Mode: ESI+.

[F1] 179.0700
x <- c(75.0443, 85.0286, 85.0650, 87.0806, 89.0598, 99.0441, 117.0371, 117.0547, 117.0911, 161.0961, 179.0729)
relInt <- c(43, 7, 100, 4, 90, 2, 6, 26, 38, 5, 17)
The ion is best explained as C10H11O3+. RT 0.6 min.
Assigned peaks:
m/z 85.0286 C4H5O2+ loss of C6H6O
m/z 75.0443 C3H7O2+

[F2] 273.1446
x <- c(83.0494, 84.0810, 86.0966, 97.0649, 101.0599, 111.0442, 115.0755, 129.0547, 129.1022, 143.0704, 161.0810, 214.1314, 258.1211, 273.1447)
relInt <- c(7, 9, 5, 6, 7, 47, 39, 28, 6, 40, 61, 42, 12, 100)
Best ion formula, uncertain: C12H21N2O5+. Estimated probability 0.79. RT 0.9 min.
Assigned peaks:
m/z 273.1447 C12H21N2O5+ precursor
m/z 258.1211 C11H18N2O5+•
m/z 161.0810 C7H13O4+
m/z 143.0704 C7H11O3+
m/z 129.1022 C6H13N2O+
m/z 129.0547 C6H9O3+
m/z 115.0755 C6H11O2+
m/z 111.0442 C6H7O2+
m/z 101.0599 C5H9O2+
m/z 97.0649 C6H9O+
m/z 86.0966 C5H12N+
m/z 84.0810 C5H10N+
m/z 83.0494 C5H7O+

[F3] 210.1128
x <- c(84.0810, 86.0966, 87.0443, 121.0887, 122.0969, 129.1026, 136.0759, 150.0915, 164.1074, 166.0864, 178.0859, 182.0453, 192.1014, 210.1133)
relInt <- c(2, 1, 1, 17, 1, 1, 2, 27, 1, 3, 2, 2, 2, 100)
The ion is C11H16NO3+. Estimated probability 0.99. RT 0.9 min.
Assigned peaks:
m/z 210.1133 C11H16NO3+ precursor
m/z 192.1014 C11H14NO2+ loss of H2O
m/z 178.0859 C10H12NO2+ loss of CH4O
m/z 166.0864 C9H12NO2+ loss of C2H4O
m/z 150.0915 C9H12NO+ loss of C2H4O2
m/z 136.0759 C8H10NO+ loss of C3H6O2
m/z 121.0887 C8H11N+•
m/z 87.0443 C4H7O2+
m/z 86.0966 C5H12N+
m/z 84.0810 C5H10N+

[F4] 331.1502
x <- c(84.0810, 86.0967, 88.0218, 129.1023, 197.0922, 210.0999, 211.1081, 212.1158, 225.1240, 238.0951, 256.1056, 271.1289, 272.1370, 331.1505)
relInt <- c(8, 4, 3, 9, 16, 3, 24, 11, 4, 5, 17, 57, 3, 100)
Ion C14H23N2O7+, likely [M+H]+ of C14H22N2O7; structure open. Estimated probability 0.98. RT 1.0 min.
Assigned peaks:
m/z 331.1505 C14H23N2O7+ precursor
m/z 271.1289 C12H19N2O5+ loss of C2H4O2
m/z 256.1056 C11H16N2O5+•
m/z 225.1240 C11H17N2O3+
m/z 212.1158 C10H16N2O3+•
m/z 211.1081 C10H15N2O3+
m/z 197.0922 C9H13N2O3+
m/z 129.1023 C6H13N2O+
m/z 86.0967 C5H12N+
m/z 84.0810 C5H10N+

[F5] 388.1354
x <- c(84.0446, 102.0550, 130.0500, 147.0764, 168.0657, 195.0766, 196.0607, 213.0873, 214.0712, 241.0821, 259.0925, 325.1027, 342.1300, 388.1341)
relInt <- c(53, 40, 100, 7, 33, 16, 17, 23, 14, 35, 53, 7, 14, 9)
The ion is C15H22N3O9+. Estimated probability 0.93. RT 1.3 min.
Assigned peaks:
m/z 388.1341 C15H22N3O9+ precursor
m/z 342.1300 C14H20N3O7+ loss of CH2O2
m/z 325.1027 C14H17N2O7+ loss of CH5NO2
m/z 259.0925 C10H15N2O6+
m/z 241.0821 C10H13N2O5+
m/z 214.0712 C9H12NO5+
m/z 213.0873 C9H13N2O4+
m/z 196.0607 C9H10NO4+
m/z 195.0766 C9H11N2O3+
m/z 168.0657 C8H10NO3+
m/z 147.0764 C5H11N2O3+
m/z 130.0500 C5H8NO3+
m/z 102.0550 C4H8NO2+
m/z 84.0446 C4H6NO+

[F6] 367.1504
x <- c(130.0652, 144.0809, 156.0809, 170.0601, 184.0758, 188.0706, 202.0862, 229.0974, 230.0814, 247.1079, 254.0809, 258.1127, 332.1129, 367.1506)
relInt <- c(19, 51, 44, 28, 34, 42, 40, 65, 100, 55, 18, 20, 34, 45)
Formula only (level 4): C17H22N2O7, [M+H]+. RT 1.5 min.
Assigned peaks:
m/z 367.1506 C17H23N2O7+ precursor
m/z 332.1129 C17H18NO6+ loss of H2O + NH3
m/z 258.1127 C15H16NO3+
m/z 254.0809 C15H12NO3+
m/z 247.1079 C13H15N2O3+
m/z 230.0814 C13H12NO3+
m/z 229.0974 C13H13N2O2+
m/z 202.0862 C12H12NO2+
m/z 188.0706 C11H10NO2+
m/z 184.0758 C12H10NO+
m/z 170.0601 C11H8NO+
m/z 156.0809 C11H10N+
m/z 144.0809 C10H10N+
m/z 130.0652 C9H8N+

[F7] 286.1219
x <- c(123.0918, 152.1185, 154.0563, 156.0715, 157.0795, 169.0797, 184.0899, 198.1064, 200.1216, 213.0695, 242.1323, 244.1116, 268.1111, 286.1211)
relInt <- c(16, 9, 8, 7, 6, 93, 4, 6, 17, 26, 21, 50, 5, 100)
Ion C12H20N3O3S+, likely [M+H]+ of C12H19N3O3S; structure open. Estimated probability 0.80. RT 1.7 min.
Ranked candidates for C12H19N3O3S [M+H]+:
CSc1c(CC(C(=O)[O-])N(C)C(C)=O)[n+](C)cn1C (in silico) (20%)
none of these (80%)
Assigned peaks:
m/z 286.1211 C12H20N3O3S+ precursor
m/z 268.1111 C12H18N3O2S+ loss of H2O
m/z 244.1116 C10H18N3O2S+ loss of C2H2O
m/z 242.1323 C11H20N3OS+ loss of CO2
m/z 213.0695 C9H13N2O2S+ loss of C3H7NO
m/z 200.1216 C9H18N3S+ loss of C3H2O3
m/z 198.1064 C9H16N3S+ loss of C3H4O3
m/z 184.0899 C8H14N3S+
m/z 169.0797 C8H13N2S+
m/z 157.0795 C7H13N2S+
m/z 152.1185 C8H14N3+
m/z 123.0918 C7H11N2+

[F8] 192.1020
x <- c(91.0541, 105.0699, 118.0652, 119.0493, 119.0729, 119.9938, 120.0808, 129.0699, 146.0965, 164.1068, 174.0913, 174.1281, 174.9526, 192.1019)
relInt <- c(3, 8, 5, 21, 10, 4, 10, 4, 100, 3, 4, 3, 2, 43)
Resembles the [M+H]+ spectrum of 2-Hydroxy-N-phenylpropanamide (CC(O)C(=O)Nc1ccccc1, m/z 166.0863); the precursor differs by +C2H2. So [M+H]+ of C11H13NO2. The link is tentative. RT 2.0 min.
Assigned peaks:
m/z 192.1019 C11H14NO2+ precursor
m/z 174.0913 C11H12NO+ loss of H2O
m/z 146.0965 C10H12N+ loss of CH2O2
m/z 129.0699 C10H9+ loss of CH5NO2
m/z 120.0808 C8H10N+ loss of C3H4O2
m/z 118.0652 C8H8N+ loss of C3H6O2
m/z 105.0699 C8H9+ loss of C3H5NO2

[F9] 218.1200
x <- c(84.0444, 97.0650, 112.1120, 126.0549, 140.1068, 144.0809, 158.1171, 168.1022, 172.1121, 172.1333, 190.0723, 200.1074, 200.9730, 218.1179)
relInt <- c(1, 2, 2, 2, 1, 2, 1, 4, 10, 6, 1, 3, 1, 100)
The ion is C13H16NO2+. Estimated probability 0.92. RT 2.0 min.
Assigned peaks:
m/z 218.1179 C13H16NO2+ precursor
m/z 200.1074 C13H14NO+ loss of H2O
m/z 172.1121 C12H14N+ loss of CH2O2
m/z 168.1022 C9H14NO2+ loss of C4H2
m/z 144.0809 C10H10N+ loss of C3H6O2
m/z 126.0549 C6H8NO2+ loss of C7H8
m/z 97.0650 C6H9O+
m/z 84.0444 C4H6NO+

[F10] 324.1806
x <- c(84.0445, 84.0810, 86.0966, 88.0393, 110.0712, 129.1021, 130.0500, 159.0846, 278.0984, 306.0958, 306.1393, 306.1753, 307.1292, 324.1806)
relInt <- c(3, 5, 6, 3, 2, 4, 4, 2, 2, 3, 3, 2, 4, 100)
The ion is C17H26NO5+. Estimated probability 0.90. RT 2.2 min.
Assigned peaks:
m/z 324.1806 C17H26NO5+ precursor
m/z 130.0500 C5H8NO3+
m/z 88.0393 C3H6NO2+
m/z 86.0966 C5H12N+
m/z 84.0810 C5H10N+
m/z 84.0445 C4H6NO+

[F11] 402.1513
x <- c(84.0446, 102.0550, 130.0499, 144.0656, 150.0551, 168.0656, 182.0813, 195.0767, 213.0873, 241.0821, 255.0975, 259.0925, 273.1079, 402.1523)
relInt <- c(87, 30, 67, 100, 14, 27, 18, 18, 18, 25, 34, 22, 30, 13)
The ion is C16H24N3O9+. Estimated probability 0.97. RT 2.4 min.
Assigned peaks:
m/z 402.1523 C16H24N3O9+ precursor
m/z 273.1079 C11H17N2O6+
m/z 259.0925 C10H15N2O6+
m/z 255.0975 C11H15N2O5+
m/z 241.0821 C10H13N2O5+
m/z 213.0873 C9H13N2O4+
m/z 195.0767 C9H11N2O3+
m/z 182.0813 C9H12NO3+
m/z 168.0656 C8H10NO3+
m/z 150.0551 C8H8NO2+
m/z 144.0656 C6H10NO3+
m/z 130.0499 C5H8NO3+
m/z 102.0550 C4H8NO2+
m/z 84.0446 C4H6NO+

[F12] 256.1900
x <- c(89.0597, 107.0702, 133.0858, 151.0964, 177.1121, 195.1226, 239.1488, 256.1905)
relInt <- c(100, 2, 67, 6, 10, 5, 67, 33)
The ion is C14H26NO3+. Estimated probability 0.97. RT 2.4 min.

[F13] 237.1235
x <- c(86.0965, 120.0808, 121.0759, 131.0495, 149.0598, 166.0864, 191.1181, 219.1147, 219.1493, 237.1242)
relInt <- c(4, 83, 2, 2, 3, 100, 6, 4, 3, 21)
Ion C12H17N2O3+, likely [M+H]+ of C12H16N2O3; structure open. Estimated probability 0.99. RT 2.5 min.
Ranked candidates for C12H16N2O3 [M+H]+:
Ala-phe, CC(N)C(=O)NC(Cc1ccccc1)C(=O)O (31%)
none of these (69%)
Assigned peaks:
m/z 237.1242 C12H17N2O3+ precursor
m/z 191.1181 C11H15N2O+ loss of CH2O2
m/z 166.0864 C9H12NO2+ loss of C3H5NO
m/z 120.0808 C8H10N+
m/z 86.0965 C5H12N+

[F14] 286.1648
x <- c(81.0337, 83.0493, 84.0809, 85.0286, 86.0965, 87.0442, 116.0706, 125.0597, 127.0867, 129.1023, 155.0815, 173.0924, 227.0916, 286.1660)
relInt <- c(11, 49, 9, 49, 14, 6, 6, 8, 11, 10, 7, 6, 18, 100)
[M+H]+ of CAR 7:2;O, C14H23NO5 (rule-based lipid annotation). Only the carbons, unsaturation and extra oxygens of the chain are known. RT 2.6 min.
Assigned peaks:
m/z 286.1660 C14H24NO5+ precursor
m/z 227.0916 C11H15O5+ loss of C3H9N
m/z 125.0597 C7H9O2+
m/z 116.0706 C5H10NO2+
m/z 87.0442 C4H7O2+
m/z 86.0965 C5H12N+
m/z 85.0286 C4H5O2+
m/z 84.0809 C5H10N+
m/z 83.0493 C5H7O+
m/z 81.0337 C5H5O+

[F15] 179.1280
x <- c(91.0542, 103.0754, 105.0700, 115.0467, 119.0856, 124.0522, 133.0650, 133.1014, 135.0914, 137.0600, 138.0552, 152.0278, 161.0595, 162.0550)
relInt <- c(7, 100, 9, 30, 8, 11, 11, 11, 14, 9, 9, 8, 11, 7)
Ion C8H19O4+, likely [M+H]+ of C8H18O4; structure open. Estimated probability 0.94. RT 2.6 min.
Ranked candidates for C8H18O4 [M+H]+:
2-(2-(2-ethoxyethoxy)ethoxy)ethanol, COCCOCCOCCOC (13%)
3-[3-(2-hydroxyethoxy)propoxy]propan-1-ol, OCCCOCCCOCCO (4%)
none of these (83%)
Assigned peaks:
m/z 103.0754 C5H11O2+ loss of C3H8O2
m/z 91.0542 C7H7+ loss of CH12O4

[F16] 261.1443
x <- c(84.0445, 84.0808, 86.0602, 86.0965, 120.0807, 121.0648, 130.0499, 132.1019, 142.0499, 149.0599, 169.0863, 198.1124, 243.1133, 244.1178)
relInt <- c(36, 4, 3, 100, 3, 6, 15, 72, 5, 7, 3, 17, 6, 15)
Neutral formula C11H20N2O5 ([M+H]+); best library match gamma-Glutamylleucine, SMILES CC(C)CC(NC(=O)CCC(N)C(=O)O)C(=O)O. A positional isomer or stereoisomer could give the same spectrum. RT 2.6 min.
Assigned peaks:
m/z 244.1178 C11H18NO5+ loss of NH3
m/z 198.1124 C10H16NO3+ loss of CH5NO2
m/z 169.0863 C9H13O3+ loss of C2H8N2O2
m/z 142.0499 C6H8NO3+
m/z 132.1019 C6H14NO2+
m/z 130.0499 C5H8NO3+
m/z 86.0965 C5H12N+
m/z 86.0602 C4H8NO+
m/z 84.0445 C4H6NO+

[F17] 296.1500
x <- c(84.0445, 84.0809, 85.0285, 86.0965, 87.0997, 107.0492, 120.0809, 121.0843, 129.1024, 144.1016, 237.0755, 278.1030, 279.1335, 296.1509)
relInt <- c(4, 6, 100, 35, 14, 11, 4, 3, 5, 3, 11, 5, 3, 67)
The ion is C15H22NO5+. Estimated probability 1.00. RT 2.6 min.
Ranked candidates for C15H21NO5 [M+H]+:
4-hydroxyphenylacetoylcarnitine, C[N+](C)(C)CC(CC(=O)[O-])OC(=O)Cc1ccc(O)cc1 (17%)
none of these (83%)
Assigned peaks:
m/z 296.1509 C15H22NO5+ precursor
m/z 237.0755 C12H13O5+ loss of C3H9N
m/z 120.0809 C8H10N+
m/z 107.0492 C7H7O+
m/z 86.0965 C5H12N+
m/z 85.0285 C4H5O2+
m/z 84.0809 C5H10N+

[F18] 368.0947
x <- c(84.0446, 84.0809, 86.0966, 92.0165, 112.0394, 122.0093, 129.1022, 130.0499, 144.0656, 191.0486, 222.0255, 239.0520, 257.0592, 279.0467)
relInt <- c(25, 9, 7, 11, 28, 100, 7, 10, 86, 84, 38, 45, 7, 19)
Ion C12H22N3O6S2+, likely [M+H]+ of C12H21N3O6S2; structure open. Estimated probability 0.91. RT 2.8 min.
Assigned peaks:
m/z 279.0467 C9H15N2O4S2+ loss of C3H7NO2
m/z 257.0592 C10H13N2O4S+
m/z 239.0520 C7H15N2O3S2+
m/z 222.0255 C7H12NO3S2+
m/z 191.0486 C6H11N2O3S+
m/z 144.0656 C6H10NO3+
m/z 130.0499 C5H8NO3+
m/z 129.1022 C6H13N2O+
m/z 112.0394 C5H6NO2+
m/z 92.0165 C2H6NOS+
m/z 86.0966 C5H12N+
m/z 84.0809 C5H10N+
m/z 84.0446 C4H6NO+

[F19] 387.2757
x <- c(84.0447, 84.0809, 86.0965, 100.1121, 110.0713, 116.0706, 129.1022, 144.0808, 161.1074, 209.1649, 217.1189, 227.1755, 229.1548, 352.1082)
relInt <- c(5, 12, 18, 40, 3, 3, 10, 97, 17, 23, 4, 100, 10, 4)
Ion C22H35N4O2+, likely [M+H]+ of C22H34N4O2; structure open. Class: Indoles and derivatives. Estimated probability 0.97. RT 2.9 min.
Assigned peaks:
m/z 227.1755 C12H23N2O2+
m/z 209.1649 C12H21N2O+
m/z 161.1074 C10H13N2+
m/z 144.0808 C10H10N+
m/z 129.1022 C6H13N2O+
m/z 100.1121 C6H14N+
m/z 86.0965 C5H12N+
m/z 84.0809 C5H10N+
m/z 84.0447 C4H6NO+

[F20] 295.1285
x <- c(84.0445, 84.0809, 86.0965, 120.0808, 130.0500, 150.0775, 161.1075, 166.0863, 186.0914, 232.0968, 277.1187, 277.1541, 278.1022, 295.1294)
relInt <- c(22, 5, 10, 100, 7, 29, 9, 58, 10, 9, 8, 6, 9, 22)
[M+H]+ of C14H18N2O5. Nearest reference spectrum Glutamylphenylalanine, NC(CCC(=O)NC(Cc1ccccc1)C(=O)O)C(=O)O; the fit is partial, so an isomer is as likely. RT 3.0 min.
Assigned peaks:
m/z 295.1294 C14H19N2O5+ precursor
m/z 278.1022 C14H16NO5+ loss of NH3
m/z 232.0968 C13H14NO3+ loss of CH5NO2
m/z 186.0914 C12H12NO+
m/z 166.0863 C9H12NO2+
m/z 130.0500 C5H8NO3+
m/z 120.0808 C8H10N+
m/z 84.0445 C4H6NO+

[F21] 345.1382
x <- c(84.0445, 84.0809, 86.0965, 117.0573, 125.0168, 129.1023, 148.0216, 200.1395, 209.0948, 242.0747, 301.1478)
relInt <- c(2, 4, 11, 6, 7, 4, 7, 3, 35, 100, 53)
Best ion formula, uncertain: C17H21N4O2S+. Estimated probability 0.69. RT 3.1 min.
Ranked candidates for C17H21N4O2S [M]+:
C[N+](C)(C)C(Cc1cnc(Sc2c[nH]c3ccccc23)[nH]1)C(=O)O (in silico) (15%)
none of these (85%)
Assigned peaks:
m/z 301.1478 C16H21N4S+ loss of CO2
m/z 242.0747 C13H12N3S+
m/z 209.0948 C13H11N3+•
m/z 148.0216 C8H6NS+
m/z 129.1023 C6H13N2O+
m/z 125.0168 C5H5N2S+
m/z 86.0965 C5H12N+
m/z 84.0809 C5H10N+

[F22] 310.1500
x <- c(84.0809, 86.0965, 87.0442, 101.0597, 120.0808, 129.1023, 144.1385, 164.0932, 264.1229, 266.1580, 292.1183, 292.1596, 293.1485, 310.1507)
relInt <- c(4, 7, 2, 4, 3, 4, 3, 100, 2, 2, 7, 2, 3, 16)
The ion is C13H20N5O4+. Estimated probability 0.99. RT 3.1 min.
Assigned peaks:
m/z 310.1507 C13H20N5O4+ precursor
m/z 164.0932 C7H10N5+
m/z 101.0597 C5H9O2+
m/z 86.0965 C5H12N+
m/z 84.0809 C5H10N+

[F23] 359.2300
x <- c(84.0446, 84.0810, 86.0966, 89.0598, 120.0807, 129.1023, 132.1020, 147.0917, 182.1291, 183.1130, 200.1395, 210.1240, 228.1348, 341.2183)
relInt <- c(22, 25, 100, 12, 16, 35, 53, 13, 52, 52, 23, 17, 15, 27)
Ion C16H31N4O5+, likely [M+H]+ of C16H30N4O5; structure open. Estimated probability 0.97. RT 3.3 min.
Assigned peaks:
m/z 341.2183 C16H29N4O4+ loss of H2O
m/z 228.1348 C10H18N3O3+
m/z 210.1240 C10H16N3O2+
m/z 200.1395 C9H18N3O2+
m/z 183.1130 C9H15N2O2+
m/z 182.1291 C9H16N3O+
m/z 147.0917 C9H11N2+
m/z 132.1020 C6H14NO2+
m/z 129.1023 C6H13N2O+
m/z 120.0807 C8H10N+
m/z 89.0598 C4H9O2+
m/z 86.0966 C5H12N+
m/z 84.0810 C5H10N+
m/z 84.0446 C4H6NO+

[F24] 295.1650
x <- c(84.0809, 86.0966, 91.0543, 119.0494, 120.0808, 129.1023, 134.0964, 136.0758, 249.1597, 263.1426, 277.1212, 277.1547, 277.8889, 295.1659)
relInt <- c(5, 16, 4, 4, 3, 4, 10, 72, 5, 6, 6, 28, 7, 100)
Ion C15H23N2O4+, likely [M+H]+ of C15H22N2O4; structure open. Estimated probability 0.97. RT 3.3 min.
Assigned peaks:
m/z 295.1659 C15H23N2O4+ precursor
m/z 277.1547 C15H21N2O3+ loss of H2O
m/z 249.1597 C14H21N2O2+ loss of CH2O2
m/z 136.0758 C8H10NO+
m/z 134.0964 C9H12N+
m/z 129.1023 C6H13N2O+
m/z 120.0808 C8H10N+
m/z 119.0494 C8H7O+
m/z 91.0543 C7H7+
m/z 86.0966 C5H12N+
m/z 84.0809 C5H10N+

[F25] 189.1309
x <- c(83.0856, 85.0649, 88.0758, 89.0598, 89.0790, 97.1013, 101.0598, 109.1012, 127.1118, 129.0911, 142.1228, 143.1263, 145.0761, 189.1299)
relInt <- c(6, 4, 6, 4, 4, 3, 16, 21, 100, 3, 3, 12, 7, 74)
The ion is C10H21OS+. Estimated probability 0.96. RT 3.3 min.
Ranked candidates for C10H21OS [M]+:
CC(=O)CCCCCC[S+](C)C (in silico) (11%)
none of these (89%)
Assigned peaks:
m/z 189.1299 C10H21OS+ precursor
m/z 127.1118 C8H15O+ loss of C2H6S
m/z 109.1012 C8H13+ loss of C2H8OS
m/z 85.0649 C5H9O+
m/z 83.0856 C6H11+

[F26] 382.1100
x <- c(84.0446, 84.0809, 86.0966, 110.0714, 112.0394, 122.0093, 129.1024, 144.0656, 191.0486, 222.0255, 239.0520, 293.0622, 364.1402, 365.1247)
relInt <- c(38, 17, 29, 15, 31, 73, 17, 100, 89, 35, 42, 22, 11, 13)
Ion C13H24N3O6S2+, likely [M+H]+ of C13H23N3O6S2; structure open. Class: Carboxylic acids and derivatives. Estimated probability 0.95. RT 3.4 min.
Assigned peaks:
m/z 293.0622 C10H17N2O4S2+ loss of C3H7NO2
m/z 239.0520 C7H15N2O3S2+
m/z 222.0255 C7H12NO3S2+
m/z 191.0486 C6H11N2O3S+
m/z 144.0656 C6H10NO3+
m/z 129.1024 C6H13N2O+
m/z 112.0394 C5H6NO2+
m/z 110.0714 C5H8N3+
m/z 86.0966 C5H12N+
m/z 84.0809 C5H10N+
m/z 84.0446 C4H6NO+

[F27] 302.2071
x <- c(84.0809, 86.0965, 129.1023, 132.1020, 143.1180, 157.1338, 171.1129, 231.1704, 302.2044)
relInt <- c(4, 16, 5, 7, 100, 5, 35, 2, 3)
Ion C14H28N3O4+, likely [M+H]+ of C14H27N3O4; structure open. Estimated probability 0.99. RT 3.4 min.
Ranked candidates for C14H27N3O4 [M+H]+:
Ala-Val-Leu, CC(C)CC(NC(=O)C(NC(=O)C(C)N)C(C)C)C(=O)O (9%)
Ala-Val-Ile, CCC(C)C(NC(=O)C(NC(=O)C(C)N)C(C)C)C(=O)O (6%)
none of these (85%)
Assigned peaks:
m/z 302.2044 C14H28N3O4+ precursor
m/z 171.1129 C8H15N2O2+
m/z 157.1338 C8H17N2O+
m/z 143.1180 C7H15N2O+
m/z 132.1020 C6H14NO2+
m/z 129.1023 C6H13N2O+
m/z 86.0965 C5H12N+

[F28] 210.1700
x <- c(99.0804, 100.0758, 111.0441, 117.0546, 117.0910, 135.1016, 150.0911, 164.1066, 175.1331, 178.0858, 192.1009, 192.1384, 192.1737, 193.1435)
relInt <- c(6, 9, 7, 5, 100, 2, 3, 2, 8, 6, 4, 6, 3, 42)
Ion C9H24NO4+, likely [M+NH4]+ of C9H20O4; structure open. Estimated probability 0.96. RT 3.4 min.
Ranked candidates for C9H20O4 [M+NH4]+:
1-[2-(2-hydroxypropoxy)propoxy]propan-2-ol, CC(O)COCC(C)OCC(C)O (12%)
3-[3-(3-hydroxypropoxy)propoxy]propan-1-ol, OCCCOCCCOCCCO (8%)
none of these (80%)
Assigned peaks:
m/z 193.1435 C9H21O4+ loss of NH3
m/z 175.1331 C9H19O3+ loss of H2O + NH3
m/z 117.0910 C6H13O2+ loss of C3H11NO2
m/z 99.0804 C6H11O+

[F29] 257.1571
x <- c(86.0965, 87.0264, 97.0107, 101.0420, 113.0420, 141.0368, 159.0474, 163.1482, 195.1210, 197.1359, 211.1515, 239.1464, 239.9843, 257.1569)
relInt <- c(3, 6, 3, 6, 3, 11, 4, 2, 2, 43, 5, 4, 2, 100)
The ion is C14H25O2S+. Estimated probability 0.98. RT 3.5 min.
Assigned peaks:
m/z 257.1569 C14H25O2S+ precursor
m/z 239.1464 C14H23OS+ loss of H2O
m/z 211.1515 C13H23S+ loss of CH2O2
m/z 197.1359 C12H21S+ loss of C2H4O2
m/z 195.1210 C12H19S+ loss of C2H6O2
m/z 163.1482 C12H19+ loss of C2H6O2S
m/z 159.0474 C7H11O2S+ loss of C7H14
m/z 141.0368 C7H9OS+
m/z 113.0420 C6H9S+
m/z 101.0420 C5H9S+
m/z 97.0107 C5H5S+
m/z 87.0264 C4H7S+

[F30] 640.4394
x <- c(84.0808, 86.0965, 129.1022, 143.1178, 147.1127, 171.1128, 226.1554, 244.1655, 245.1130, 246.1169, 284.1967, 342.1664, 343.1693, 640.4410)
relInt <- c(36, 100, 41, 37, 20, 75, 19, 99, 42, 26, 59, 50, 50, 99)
Ion C31H58N7O7+, likely [M+H]+ of C31H57N7O7; structure open. Estimated probability 0.93. RT 3.7 min.
Assigned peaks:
m/z 640.4410 C31H58N7O7+ precursor
m/z 343.1693 C24H23O2+
m/z 284.1967 C14H26N3O3+
m/z 245.1130 C10H17N2O5+
m/z 244.1655 C11H22N3O3+
m/z 226.1554 C11H20N3O2+
m/z 171.1128 C8H15N2O2+
m/z 147.1127 C6H15N2O2+
m/z 143.1178 C7H15N2O+
m/z 129.1022 C6H13N2O+
m/z 86.0965 C5H12N+
m/z 84.0808 C5H10N+

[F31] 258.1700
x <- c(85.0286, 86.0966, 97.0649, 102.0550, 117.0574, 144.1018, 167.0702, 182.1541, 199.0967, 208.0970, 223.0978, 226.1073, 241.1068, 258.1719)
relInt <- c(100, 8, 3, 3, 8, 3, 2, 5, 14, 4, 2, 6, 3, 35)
CAR 6:1, C13H23NO4, [M+H]+; acylcarnitine by its class-specific fragments. RT 3.8 min.
Assigned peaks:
m/z 258.1719 C13H24NO4+ precursor
m/z 199.0967 C10H15O4+ loss of C3H9N
m/z 182.1541 C11H20NO+ loss of C2H4O3
m/z 86.0966 C5H12N+
m/z 85.0286 C4H5O2+

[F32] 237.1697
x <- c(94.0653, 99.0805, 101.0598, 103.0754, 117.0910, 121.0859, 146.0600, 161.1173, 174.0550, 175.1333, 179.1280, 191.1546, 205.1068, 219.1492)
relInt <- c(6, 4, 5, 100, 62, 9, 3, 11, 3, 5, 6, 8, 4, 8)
Ion C11H25O5+, likely [M+H]+ of C11H24O5; structure open. Class: Organooxygen compounds. Estimated probability 0.94. RT 3.9 min.
Assigned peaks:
m/z 179.1280 C8H19O4+ loss of C3H6O
m/z 175.1333 C9H19O3+ loss of C2H6O2
m/z 161.1173 C8H17O3+ loss of C3H8O2
m/z 121.0859 C5H13O3+
m/z 117.0910 C6H13O2+
m/z 103.0754 C5H11O2+
m/z 101.0598 C5H9O2+
m/z 99.0805 C6H11O+

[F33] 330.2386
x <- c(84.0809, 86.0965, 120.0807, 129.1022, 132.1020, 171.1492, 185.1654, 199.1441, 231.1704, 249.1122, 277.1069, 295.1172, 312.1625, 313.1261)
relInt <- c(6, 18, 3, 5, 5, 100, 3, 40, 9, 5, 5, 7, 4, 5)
Ion C16H32N3O4+, likely [M+H]+ of C16H31N3O4; structure open. Estimated probability 0.95. RT 3.9 min.
Ranked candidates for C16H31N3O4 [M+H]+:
Val-Val-Ile, CCC(C)C(NC(=O)C(NC(=O)C(N)C(C)C)C(C)C)C(=O)O (25%)
Val-Val-Leu, CC(C)CC(NC(=O)C(NC(=O)C(N)C(C)C)C(C)C)C(=O)O (16%)
none of these (59%)
Assigned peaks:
m/z 231.1704 C11H23N2O3+ loss of C5H9NO
m/z 199.1441 C10H19N2O2+
m/z 171.1492 C9H19N2O+
m/z 132.1020 C6H14NO2+
m/z 129.1022 C6H13N2O+
m/z 86.0965 C5H12N+
m/z 84.0809 C5H10N+

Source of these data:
Source given for the study: environmental samples
MS platform: Q Exactive
Extract: solid-phase extraction (PPL)
Material: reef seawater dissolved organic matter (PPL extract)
Setting: coral reef, Moorea
Data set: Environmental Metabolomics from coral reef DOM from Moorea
